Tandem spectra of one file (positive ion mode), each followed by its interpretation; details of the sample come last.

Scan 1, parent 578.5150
"59.061","7" "67.055","6"(C5H7+) "69.071","4" "79.055","11"(C6H7+) "81.071","10"(C6H9+) "83.086","4" "88.040","4"(C3H6NO2+) "91.930","3" "93.071","11"(C7H9+) "95.086","6"(C7H11+) "97.065","5"(C6H9O+) "107.086","6"(C8H11+) "108.045","21"(C6H6NO+) "109.102","4"(C8H13+) "121.102","9"(C9H13+) "135.117","5"(C10H15+) "140.071","12"(C7H10NO2+) "247.243","3" "290.249","6"(C19H32NO+) "308.259","4"(C19H34NO2+) "322.275","100"(C20H36NO2+) "323.278","14"
Ion formula C36H68NO4+; adduct and structure open. Estimated probability 0.98. RT 13.4 min.

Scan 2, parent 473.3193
"57.071","14"(C4H9+) "59.061","30" "88.113","19" "91.932","9" "249.068","56"(C13H14O3P+) "250.071","7" "305.131","51"(C17H22O3P+ (C12H24 lost)) "306.133","8" "361.194","100"(C21H30O3P+ (C8H16 lost)) "362.197","18" "413.268","22" "414.269","8" "417.256","50"(C25H38O3P+ (C4H8 lost)) "418.260","10" "473.318","28"(C29H46O3P+ precursor)
C29H46O3P+; most likely C29H45O3P as [M+H]+. No structure assigned. Estimated probability 0.91. RT 7.2 min.
Chance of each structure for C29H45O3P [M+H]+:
  CC(C)(C)c1ccc(OP(C)(=O)Oc2ccc(C(C)(C)C)cc2C(C)(C)C)c(C(C)(C)C)c1, p=25%
  bis(2,4-ditert-butylphenyl) methyl phosphite, COP(Oc1ccc(C(C)(C)C)cc1C(C)(C)C)Oc1ccc(C(C)(C)C)cc1C(C)(C)C, p=14%
  Cc1cc(C(C)(C)C)c(OP(O)Oc2ccc(C(C)(C)C)cc2C(C)(C)C)c(C(C)(C)C)c1, p=11%
  other, p=50%

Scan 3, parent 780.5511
"57.071","5"(C4H9+) "67.055","13"(C5H7+) "69.071","4"(C5H9+) "71.074","5" "71.086","8"(C5H11+) "81.071","15"(C6H9+) "83.086","7"(C6H11+) "85.102","5"(C6H13+) "86.097","53"(C5H12N+) "95.086","13"(C7H11+) "109.102","7"(C8H13+) "125.000","5" "146.982","100"(C2H5NaO4P+) "184.074","35" "198.089","6" "465.239","4" "575.506","12" "597.487","22" "598.490","7" "721.479","19"(C39H71NaO8P+ (C3H9N lost)) "722.480","5" "780.553","78"(C42H80NNaO8P+ precursor)
C42H80NNaO8P+; most likely C42H80NO8P as [M+Na]+. No structure assigned. Estimated probability 0.96. RT 12.6 min.

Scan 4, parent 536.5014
"67.055","8"(C5H7+) "70.066","3" "81.071","5"(C6H9+) "82.066","19"(C5H8N+) "88.113","24"(C5H14N+) "91.930","2" "93.071","2" "95.086","3" "96.082","6"(C6H10N+) "167.055","2" "252.271","2" "262.253","100"(C18H32N+) "263.255","16" "264.269","8"(C18H34N+) "280.264","7"(C18H34NO+) "299.063","7" "518.494","14"(C34H64NO2+ (H2O lost)) "519.499","3" "536.505","5"(C34H66NO3+ precursor)
Ion formula C34H66NO3+; adduct and structure open. Likely class: Sphingolipids. Estimated probability 1.00. RT 12.2 min.

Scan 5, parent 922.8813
"67.055","34"(C5H7+) "69.071","40"(C5H9+) "71.086","54"(C5H11+) "81.071","64"(C6H9+) "83.086","29"(C6H11+) "85.102","33"(C6H13+) "88.113","90" "95.086","100"(C7H11+) "97.102","31"(C7H13+) "109.102","81"(C8H13+) "523.473","49"(C33H63O4+) "537.486","39" "621.580","14" "624.579","14" "635.591","32" "636.599","14"(C40H78NO4+) "649.614","79"(C42H81O4+) "650.616","13" "663.630","52"(C43H83O4+) "664.634","24" "677.648","50"(C44H85O4+) "691.660","13"(C45H87O4+)
Ion formula C58H116NO6+; adduct and structure open. Estimated probability 0.96. RT 17.7 min.

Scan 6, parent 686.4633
"57.071","10"(C4H9+) "83.050","22"(C5H7O+) "91.059","10" "101.041","24" "107.050","37"(C7H7O+) "147.081","15"(C10H11O+) "149.060","18"(C9H9O2+) "157.067","18"(C11H9O+) "163.112","21"(C11H15O+) "195.042","9" "198.992","24" "219.175","32"(C15H23O+) "279.123","100"(C15H19O5+) "280.127","10" "313.274","9"(C19H37O3+) "331.086","24" "335.186","14"(C19H27O5+) "413.308","28"(C27H41O3+) "445.187","51"(C24H29O8+) "501.249","21"(C28H37O8+ (C12H27N lost)) "631.236","14" "651.538","10"
C40H64NO8+; most likely C40H60O8 as [M+NH4]+. No structure assigned. Estimated probability 0.93. RT 5.2 min.
Chance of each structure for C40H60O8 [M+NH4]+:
  CC(C)(C)c1cc(CCC(=O)OCC2(COC(=O)CCc3cc(C(C)(C)C)c(O)c(C(C)(C)C)c3)COCOC2)cc(C(C)(C)C)c1O (in silico), p=19%
  CC(COC=O)(COC(=O)CCc1cc(C(C)(C)C)c(O)c(C(C)(C)C)c1)COC(=O)CCc1cc(C(C)(C)C)c(O)c(C(C)(C)C)c1, p=4%
  other, p=77%

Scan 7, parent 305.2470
"67.055","23"(C5H7+) "69.071","11"(C5H9+) "79.055","16"(C6H7+) "81.071","31"(C6H9+) "91.055","5"(C7H7+) "91.929","17" "91.935","5" "93.071","29"(C7H9+) "95.086","21"(C7H11+) "105.071","6"(C8H9+) "107.086","22"(C8H11+ (C12H22O2 lost)) "109.102","7"(C8H13+ (C12H20O2 lost)) "113.060","100"(C6H9O2+ (C14H24 lost)) "114.064","26" "119.086","12"(C9H11+ (C11H22O2 lost)) "121.102","23"(C9H13+ (C11H20O2 lost)) "133.101","14"(C10H13+ (C10H20O2 lost)) "135.117","12"(C10H15+ (C10H18O2 lost)) "147.117","14"(C11H15+ (C9H18O2 lost)) "161.133","6"(C12H17+ (C8H16O2 lost)) "221.155","16"(C14H21O2+ (C6H12 lost)) "305.249","100"(C20H33O2+ precursor)
Ion formula C20H33O2+; adduct and structure open. Estimated probability 1.00. RT 16.8 min.

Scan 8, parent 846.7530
"67.055","79"(C5H7+) "69.071","61"(C5H9+) "71.086","32"(C5H11+) "79.055","21"(C6H7+) "81.071","100"(C6H9+) "83.086","51"(C6H11+) "85.102","20"(C6H13+) "93.070","31"(C7H9+) "95.086","97"(C7H11+) "97.102","34"(C7H13+) "109.102","40"(C8H13+) "121.102","36"(C9H13+) "123.117","23"(C9H15+) "135.117","27"(C10H15+) "547.474","81"(C35H63O4+) "548.480","18" "549.489","93"(C35H65O4+) "550.493","22" "573.489","48"(C37H65O4+) "575.505","90"(C37H67O4+) "576.507","25" "601.520","43"(C39H69O4+)
Ion formula C53H100NO6+; adduct and structure open. Likely class: Glycerolipids. Estimated probability 1.00. RT 16.1 min.

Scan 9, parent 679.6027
"59.061","35" "67.055","16"(C5H7+) "69.071","17"(C5H9+) "81.071","45"(C6H9+) "83.086","17"(C6H11+) "93.071","18"(C7H9+) "95.086","40"(C7H11+) "105.070","34"(C8H9+) "107.086","20"(C8H11+) "109.102","28"(C8H13+) "121.102","17"(C9H13+) "133.101","31"(C10H13+) "145.101","26"(C11H13+) "147.117","22"(C11H15+) "159.117","62"(C12H15+) "161.133","25"(C12H17+) "173.132","21"(C13H17+) "213.164","18"(C16H21+) "367.336","100"(C27H43+) "385.347","16"(C27H45O+) "399.363","45"(C28H47O+) "679.604","47"(C46H79O3+ precursor)
Ion formula C46H79O3+; adduct and structure open. This ion alone may not settle the call. Estimated probability 0.93. RT 16.7 min.

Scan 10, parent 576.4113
"57.071","23"(C4H9+) "59.061","63" "71.086","44"(C5H11+) "73.029","6"(C3H5O2+) "86.097","5" "87.045","13"(C4H7O2+) "88.113","5" "89.060","100"(C4H9O2+) "93.070","4" "104.108","22" "121.065","25"(C8H9O+) "133.086","60"(C6H13O3+) "147.080","4" "165.091","16"(C10H13O2+) "177.113","19"(C8H17O4+) "184.073","20" "233.191","23"(C16H25O+) "277.217","29"(C18H29O2+) "447.259","4"(C22H39O9+ (C8H19N lost)) "559.385","56"(C30H55O9+ (NH3 lost)) "560.385","10"(C29H54NO9+ (CH4 lost)) "576.411","57"(C30H58NO9+ precursor)
Ion formula C30H58NO9+; adduct and structure open. Estimated probability 1.00. RT 2.9 min.

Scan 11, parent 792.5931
"60.082","4"(C3H10N+) "86.097","22"(C5H12N+) "104.108","2" "125.000","11"(C2H6O4P+) "146.982","5" "184.074","100" "185.077","5" "650.522","2" "792.591","7"(C46H83NO7P+ precursor)
[M+H]+ of PC O-38:6, C46H82NO7P. Estimated probability 0.90. RT 12.4 min.

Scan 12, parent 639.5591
"55.055","5"(C4H7+) "57.071","23"(C4H9+) "67.055","17"(C5H7+) "69.071","19"(C5H9+) "71.086","24"(C5H11+) "81.071","20"(C6H9+) "83.086","22"(C6H11+) "85.102","31"(C6H13+) "95.086","30"(C7H11+) "97.102","19"(C7H13+) "109.102","17"(C8H13+) "111.117","6"(C8H15+) "113.096","18"(C7H13O+) "123.117","5"(C9H15+) "135.118","5"(C10H15+) "299.259","7"(C18H35O3+) "338.343","15" "341.305","59"(C21H41O3+) "342.309","8" "355.286","36"(C21H39O4+) "621.547","100"(C39H73O5+ (H2O lost)) "622.551","24"
Ion formula C39H75O6+; adduct and structure open. Estimated probability 0.94. RT 12.9 min.

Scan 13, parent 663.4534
"57.071","15"(C4H9+) "59.061","7" "73.029","7" "73.048","7" "90.977","14" "91.931","33" "101.022","6" "114.078","7" "172.980","14" "179.928","7" "240.968","12" "327.077","25" "357.249","8" "383.141","30"(C22H24O4P+) "384.146","7" "429.792","10" "439.204","36"(C26H32O4P+) "495.269","100"(C30H40O4P+ (C12H24 lost)) "551.328","15"(C34H48O4P+ (C8H16 lost)) "607.393","56"(C38H56O4P+ (C4H8 lost)) "608.405","9" "663.454","28"(C42H64O4P+ precursor)
C42H64O4P+; most likely C42H63O4P as [M+H]+. No structure assigned. Estimated probability 0.90. RT 17.7 min.
Chance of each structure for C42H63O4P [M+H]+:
  Tris(2,4-di-tert-butylphenyl)phosphate, CC(C)(C)c1ccc(OP(=O)(Oc2ccc(C(C)(C)C)cc2C(C)(C)C)Oc2ccc(C(C)(C)C)cc2C(C)(C)C)c(C(C)(C)C)c1, p=31%
  tris(2,6-ditert-butylphenyl) phosphate, CC(C)(C)c1cccc(C(C)(C)C)c1OP(=O)(Oc1c(C(C)(C)C)cccc1C(C)(C)C)Oc1c(C(C)(C)C)cccc1C(C)(C)C, p=5%
  tris(2,5-ditert-butylphenyl) phosphate, CC(C)(C)c1ccc(C(C)(C)C)c(OP(=O)(Oc2cc(C(C)(C)C)ccc2C(C)(C)C)Oc2cc(C(C)(C)C)ccc2C(C)(C)C)c1, p=5%
  tris(2,3-ditert-butylphenyl) phosphate, CC(C)(C)c1cccc(OP(=O)(Oc2cccc(C(C)(C)C)c2C(C)(C)C)Oc2cccc(C(C)(C)C)c2C(C)(C)C)c1C(C)(C)C, p=4%
  CC(C)(C)c1cc(OP(=O)(Oc2ccc(C(C)(C)C)cc2C(C)(C)C)Oc2ccc(C(C)(C)C)cc2C(C)(C)C)cc(C(C)(C)C)c1, p=3%
  other, p=52%

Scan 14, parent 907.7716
"67.055","9"(C5H7+) "69.071","10"(C5H9+) "74.097","10" "81.071","10"(C6H9+) "83.086","9"(C6H11+) "91.929","5" "91.935","2" "93.071","5"(C7H9+) "95.086","12"(C7H11+) "97.102","6"(C7H13+) "100.866","4" "107.086","3"(C8H11+) "109.102","6"(C8H13+) "121.102","6"(C9H13+) "135.117","5"(C10H15+) "265.254","4" "603.536","9" "604.541","4" "605.543","3" "606.547","4" "625.520","10" "907.775","100"(C57H104NaO6+ precursor)
C57H104NaO6+; most likely C57H104O6 as [M+Na]+. No structure assigned. Estimated probability 0.90. RT 16.8 min.

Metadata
Organism: Homo sapiens
Mass spectrometer: Q-Exactive
Preparation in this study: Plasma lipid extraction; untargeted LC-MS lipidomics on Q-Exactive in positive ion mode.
Clinical group: normal control
Method: positive mode LC-MS, Q-Exactive
Material: plasma
Title: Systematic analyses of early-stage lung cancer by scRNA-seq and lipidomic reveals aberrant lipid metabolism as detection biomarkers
